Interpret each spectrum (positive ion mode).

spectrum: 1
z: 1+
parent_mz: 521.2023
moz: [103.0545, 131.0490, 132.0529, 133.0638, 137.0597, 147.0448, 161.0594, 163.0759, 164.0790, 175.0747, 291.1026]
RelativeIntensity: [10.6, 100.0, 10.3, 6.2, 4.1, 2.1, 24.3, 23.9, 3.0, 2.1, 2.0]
ann: ["C8H7+", "C9H7O+", null, "C9H9O+", "C8H9O2+", null, "C10H9O2+", "C10H11O2+", null, null, null]
Interpretation: The ion is C26H33O11+. Eluted at 3.3 min.

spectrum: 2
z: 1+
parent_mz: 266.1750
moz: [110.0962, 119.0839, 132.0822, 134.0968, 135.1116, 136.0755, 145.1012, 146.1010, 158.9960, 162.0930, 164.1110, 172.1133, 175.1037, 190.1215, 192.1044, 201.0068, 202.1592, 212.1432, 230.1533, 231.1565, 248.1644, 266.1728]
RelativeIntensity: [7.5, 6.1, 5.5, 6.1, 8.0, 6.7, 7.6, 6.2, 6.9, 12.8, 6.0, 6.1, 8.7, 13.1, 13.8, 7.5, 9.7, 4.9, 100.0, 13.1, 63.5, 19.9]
ann: ["C7H12N+", null, null, "C9H12N+", null, "C8H10NO+", "C11H13+", null, null, null, null, null, null, "C12H16NO+ (loss of C3H8O2)", null, null, "C14H20N+ (loss of CH2O2 + H2O)", "C15H18N+ (loss of 3 H2O)", "C15H20NO+ (loss of 2 H2O)", null, "C15H22NO2+ (loss of H2O)", "C15H24NO3+ precursor"]
Interpretation: The ion is C15H24NO3+. Eluted at 3.4 min.

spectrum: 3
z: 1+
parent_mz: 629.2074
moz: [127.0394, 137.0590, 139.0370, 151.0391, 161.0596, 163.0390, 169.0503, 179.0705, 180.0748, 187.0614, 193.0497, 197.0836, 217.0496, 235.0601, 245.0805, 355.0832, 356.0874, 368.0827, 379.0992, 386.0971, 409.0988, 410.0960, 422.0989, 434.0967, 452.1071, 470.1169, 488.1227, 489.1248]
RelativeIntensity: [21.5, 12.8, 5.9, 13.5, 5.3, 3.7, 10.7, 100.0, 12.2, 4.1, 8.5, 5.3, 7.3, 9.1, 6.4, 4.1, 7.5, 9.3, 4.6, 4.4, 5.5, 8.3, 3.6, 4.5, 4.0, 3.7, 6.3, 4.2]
ann: ["C6H7O3+", "C8H9O2+", null, "C8H7O3+", "C10H9O2+", null, "C8H9O4+", "C10H11O3+", null, null, "C10H9O4+", null, "C12H9O4+", "C12H11O5+", "C14H13O4+", null, null, null, null, null, "C15H21O13+", null, null, null, null, null, null, "C20H25O14+"]
Interpretation: The ion is C28H37O16+. Eluted at 3.6 min.

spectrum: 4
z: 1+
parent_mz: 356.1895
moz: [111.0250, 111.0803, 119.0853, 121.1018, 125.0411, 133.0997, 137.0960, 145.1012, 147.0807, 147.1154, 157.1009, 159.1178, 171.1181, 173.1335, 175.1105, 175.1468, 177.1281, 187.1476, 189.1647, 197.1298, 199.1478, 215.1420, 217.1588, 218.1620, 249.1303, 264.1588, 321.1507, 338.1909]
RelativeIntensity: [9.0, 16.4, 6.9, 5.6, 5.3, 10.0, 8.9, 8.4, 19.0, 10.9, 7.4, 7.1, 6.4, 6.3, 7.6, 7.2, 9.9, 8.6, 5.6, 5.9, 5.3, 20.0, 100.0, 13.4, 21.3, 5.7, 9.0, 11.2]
ann: [null, "C7H11O+", "C9H11+", "C9H13+", "C7H9S+", null, "C9H13O+", "C11H13+", "C10H11O+", null, "C12H13+", null, null, null, null, null, "C12H17O+", "C14H19+", null, null, "C15H19+", "C15H19O+", "C15H21O+", null, "C15H21OS+", "C15H22NO3+ (loss of C3H8OS)", "C18H25O3S+ (loss of H2O + NH3)", null]
Interpretation: The ion is C18H30NO4S+. Eluted at 3.7 min.

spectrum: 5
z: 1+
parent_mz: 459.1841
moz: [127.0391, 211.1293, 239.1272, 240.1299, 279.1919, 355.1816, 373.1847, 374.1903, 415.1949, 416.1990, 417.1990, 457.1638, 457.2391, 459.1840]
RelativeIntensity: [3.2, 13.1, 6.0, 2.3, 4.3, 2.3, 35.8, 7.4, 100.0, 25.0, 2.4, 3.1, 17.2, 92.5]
ann: [null, "C10H20NaO3+", "C13H19O4+", null, "C15H28NaO3+", null, "C18H29O8+ (loss of CH3NaO3)", null, "C18H32NaO9+ (loss of CO2)", null, null, null, null, "C19H32NaO11+ precursor"]
Interpretation: C19H32NaO11+; most likely C19H32O11 as [M+Na]+. No structure assigned. Eluted at 3.7 min.

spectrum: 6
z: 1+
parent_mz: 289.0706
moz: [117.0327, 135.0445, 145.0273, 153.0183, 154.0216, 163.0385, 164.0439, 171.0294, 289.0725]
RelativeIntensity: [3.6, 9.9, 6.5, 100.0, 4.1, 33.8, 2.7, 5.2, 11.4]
ann: [null, "C8H7O2+", "C9H5O2+", "C7H5O4+", null, "C9H7O3+", null, "C7H7O5+", "C15H13O6+ precursor"]
Interpretation: The ion is C15H13O6+. Eluted at 3.7 min.

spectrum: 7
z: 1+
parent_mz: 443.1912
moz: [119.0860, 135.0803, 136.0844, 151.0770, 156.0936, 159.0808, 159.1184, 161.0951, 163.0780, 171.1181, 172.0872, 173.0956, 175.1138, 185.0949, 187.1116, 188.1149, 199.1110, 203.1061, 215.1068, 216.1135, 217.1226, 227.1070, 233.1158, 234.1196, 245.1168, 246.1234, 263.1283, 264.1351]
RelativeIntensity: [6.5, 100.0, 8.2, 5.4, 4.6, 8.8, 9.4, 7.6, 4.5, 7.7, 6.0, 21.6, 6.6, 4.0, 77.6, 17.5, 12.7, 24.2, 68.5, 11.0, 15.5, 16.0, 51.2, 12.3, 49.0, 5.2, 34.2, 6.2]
ann: ["C9H11+", "C9H11O+", null, null, null, "C11H11O+", null, "C11H13O+", null, null, null, "C12H13O+", null, null, "C13H15O+", null, "C14H15O+", "C13H15O2+", "C14H15O2+", "C14H16O2+•", "C14H17O2+", "C15H15O2+", null, null, "C15H17O3+", null, "C15H19O4+", null]
Interpretation: C21H31O10+; most likely C21H30O10 as [M+H]+. No structure assigned. Class: Prenol lipids. Eluted at 3.8 min.
Chance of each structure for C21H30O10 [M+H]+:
CC(C=CC1(O)C(C)=CC(=O)CC1(C)COC1OC(CO)C(O)C(O)C1O)=CC(=O)O (0.08)
CC(C=CC1(O)C(COC2OC(CO)C(O)C(O)C2O)=CC(=O)CC1(C)C)=CC(=O)O (0.05)
something else (0.87)

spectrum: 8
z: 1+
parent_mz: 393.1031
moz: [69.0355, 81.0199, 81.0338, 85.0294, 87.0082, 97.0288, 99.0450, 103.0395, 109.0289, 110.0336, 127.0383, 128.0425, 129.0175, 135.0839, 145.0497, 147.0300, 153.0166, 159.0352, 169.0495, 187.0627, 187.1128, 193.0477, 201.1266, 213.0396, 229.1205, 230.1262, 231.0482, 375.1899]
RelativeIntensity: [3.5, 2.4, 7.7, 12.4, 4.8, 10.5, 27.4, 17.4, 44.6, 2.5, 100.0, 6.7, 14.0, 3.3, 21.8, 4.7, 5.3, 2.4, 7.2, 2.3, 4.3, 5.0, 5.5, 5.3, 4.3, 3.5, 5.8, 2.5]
ann: [null, null, "C5H5O+", null, "C3H3O3+", "C5H5O2+", null, "C4H7O3+", "C6H5O2+", null, "C6H7O3+", null, "C5H5O4+", null, "C6H9O4+", null, null, null, "C8H9O4+", null, null, null, null, "C9H9O6+", null, null, null, null]
Interpretation: The ion is C15H21O12+. Eluted at 3.8 min.

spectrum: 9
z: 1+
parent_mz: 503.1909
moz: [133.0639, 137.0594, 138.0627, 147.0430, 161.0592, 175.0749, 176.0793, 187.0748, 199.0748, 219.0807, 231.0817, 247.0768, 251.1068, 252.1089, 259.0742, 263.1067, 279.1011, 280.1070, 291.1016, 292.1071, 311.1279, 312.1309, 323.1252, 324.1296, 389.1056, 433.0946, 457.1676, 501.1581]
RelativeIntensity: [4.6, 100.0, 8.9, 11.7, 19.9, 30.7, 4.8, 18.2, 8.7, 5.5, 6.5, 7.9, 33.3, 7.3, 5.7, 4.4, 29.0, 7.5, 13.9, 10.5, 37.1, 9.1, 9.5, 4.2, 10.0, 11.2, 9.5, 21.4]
ann: ["C9H9O+", "C8H9O2+", null, "C9H7O2+", "C10H9O2+", "C11H11O2+", null, "C12H11O2+", "C13H11O2+", "C16H11O+", null, null, "C17H15O2+", null, "C18H11O2+", "C18H15O2+", "C18H15O3+", null, "C19H15O3+", null, "C19H19O4+", null, null, null, null, null, null, null]
Interpretation: The ion is C26H31O10+. Class: 2-arylbenzofuran flavonoids. Eluted at 3.8 min.

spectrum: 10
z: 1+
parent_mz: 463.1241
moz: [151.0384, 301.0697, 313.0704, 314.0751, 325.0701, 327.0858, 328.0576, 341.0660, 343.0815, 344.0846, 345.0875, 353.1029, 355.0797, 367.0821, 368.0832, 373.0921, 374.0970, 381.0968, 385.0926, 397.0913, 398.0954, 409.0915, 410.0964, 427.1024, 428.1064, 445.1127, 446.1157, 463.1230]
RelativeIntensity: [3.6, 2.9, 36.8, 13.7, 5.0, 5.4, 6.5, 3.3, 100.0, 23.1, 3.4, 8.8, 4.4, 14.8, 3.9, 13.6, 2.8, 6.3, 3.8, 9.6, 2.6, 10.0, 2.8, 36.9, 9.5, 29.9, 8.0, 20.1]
ann: [null, null, "C17H13O6+", null, "C18H13O6+", null, null, null, "C18H15O7+", null, null, "C20H17O6+", "C19H15O7+", "C20H15O7+ (loss of C2H8O4)", null, "C19H17O8+ (loss of C3H6O3)", null, null, "C20H17O8+ (loss of C2H6O3)", "C21H17O8+ (loss of CH6O3)", null, "C22H17O8+ (loss of 3 H2O)", null, "C22H19O9+ (loss of 2 H2O)", null, "C22H21O10+ (loss of H2O)", null, "C22H23O11+ precursor"]
Interpretation: Formula C22H22O11, ion [M+H]+. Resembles Scoparin (COc1cc(-c2cc(=O)c3c(O)cc(O)c(C4OC(CO)C(O)C(O)C4O)c3o2)ccc1O) but not peak for peak; possibly an isomer. Ambiguous: Isoscoparin (COc1cc(-c2cc(=O)c3c(O)c(C4OC(CO)C(O)C(O)C4O)c(O)cc3o2)ccc1O) fits too. Eluted at 3.9 min.

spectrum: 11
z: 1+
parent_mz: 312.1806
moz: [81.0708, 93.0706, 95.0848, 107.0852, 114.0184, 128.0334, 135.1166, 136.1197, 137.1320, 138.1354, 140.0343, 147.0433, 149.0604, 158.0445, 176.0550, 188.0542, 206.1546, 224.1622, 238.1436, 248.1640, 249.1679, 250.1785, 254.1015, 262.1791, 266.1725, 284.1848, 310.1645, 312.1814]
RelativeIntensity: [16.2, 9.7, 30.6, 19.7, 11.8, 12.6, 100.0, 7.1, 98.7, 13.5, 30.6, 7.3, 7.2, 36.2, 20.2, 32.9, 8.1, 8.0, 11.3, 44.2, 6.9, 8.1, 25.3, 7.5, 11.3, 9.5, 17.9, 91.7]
ann: [null, "C7H9+", "C7H11+", "C8H11+", "C4H4NO3+", "C5H6NO3+", "C10H15+", null, "C10H17+", null, "C6H6NO3+", "C9H7O2+", "C9H9O2+", "C6H8NO4+", "C6H10NO5+", "C7H10NO5+", "C13H20NO+", null, "C13H20NO3+ (loss of C3H6O2)", "C15H22NO2+ (loss of CH2O2 + H2O)", null, null, "C12H16NO5+ (loss of C4H10)", null, null, "C15H26NO4+ (loss of CO)", null, "C16H26NO5+ precursor"]
Interpretation: The ion is C16H26NO5+. Eluted at 4.0 min.

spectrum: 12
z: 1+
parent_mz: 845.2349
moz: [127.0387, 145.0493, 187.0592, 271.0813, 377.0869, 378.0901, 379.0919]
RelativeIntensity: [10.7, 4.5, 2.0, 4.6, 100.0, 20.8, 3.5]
ann: ["C6H7O3+", "C6H9O4+", null, "C12H15O7+", "C18H17O9+", null, null]
Interpretation: The ion is C36H45O23+. Eluted at 4.1 min.

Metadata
Source given for the study: food metagenome
MS platform: maXis
Study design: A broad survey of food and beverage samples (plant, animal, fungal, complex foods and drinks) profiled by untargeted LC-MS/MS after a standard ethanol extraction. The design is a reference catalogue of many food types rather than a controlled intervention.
Material: Lemon_raw
Method: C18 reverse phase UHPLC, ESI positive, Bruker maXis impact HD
Setting: solid material, frozen
Food category: food_source_plant
Extract: ethanol-water (19:1)
Title: GFOP - Food - Beverage - Data set 1
